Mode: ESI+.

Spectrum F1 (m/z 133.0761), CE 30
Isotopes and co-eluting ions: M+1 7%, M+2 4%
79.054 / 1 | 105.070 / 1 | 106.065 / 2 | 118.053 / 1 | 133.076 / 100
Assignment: Likely formula C8H8N2 ([M+H]+, ion C8H9N2+). Confidence 0.98. Retention 0.5 min.
Structure candidates for C8H8N2 [M+H]+, most likely first: 41% 5-Methylbenzimidazole, Cc1ccc2nc[nH]c2c1; 4% 6-methyl-3aH-benzimidazole, CC1=CC2=NC=NC2C=C1; 55% something else
Peak formulas, by exact mass: 79.054 = C6H7+; 106.065 = C7H8N+; 118.053 = C7H6N2+•; 133.076 = C8H9N2+ precursor

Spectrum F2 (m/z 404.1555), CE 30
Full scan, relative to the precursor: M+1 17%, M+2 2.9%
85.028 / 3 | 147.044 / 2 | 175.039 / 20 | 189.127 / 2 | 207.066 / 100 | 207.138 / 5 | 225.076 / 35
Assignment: Likely formula C17H22O10 ([M+NH4]+, ion C17H26NO10+). Likely class: Organooxygen compounds. Confidence 1.00. Retention 0.4 min.
Structure candidates for C17H22O10 [M+NH4]+, most likely first: 44% Sinapic acid O-glucoside, COc1cc(C=CC(=O)O)cc(OC)c1OC1OC(CO)C(O)C(O)C1O; 40% Sinapoylhexoside, COc1cc(C=CC(=O)OC2OC(CO)C(O)C(O)C2O)cc(OC)c1O; 16% something else
Peak formulas, by exact mass: 175.039 = C10H7O3+; 207.066 = C11H11O4+; 207.138 = C13H19O2+; 225.076 = C11H13O5+

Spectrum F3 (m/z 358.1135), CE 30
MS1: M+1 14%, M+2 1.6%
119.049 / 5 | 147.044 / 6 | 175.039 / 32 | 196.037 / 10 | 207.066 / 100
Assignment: The ion is C15H20NO9+. Confidence 0.99. Retention 0.4 min.
Peak formulas, by exact mass: 119.049 = C8H7O+; 147.044 = C9H7O2+; 175.039 = C10H7O3+; 207.066 = C11H11O4+

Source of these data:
Organism or sample type: Arabidopsis thaliana
Mass spectrometer: Thermo Q Exactive HF hybrid Orbitrap
Material: plant tissue
Method: lipidomics, CSH C18, positive mode
Data set: Arabidopsis Nit1 knockout metabolomics
Repository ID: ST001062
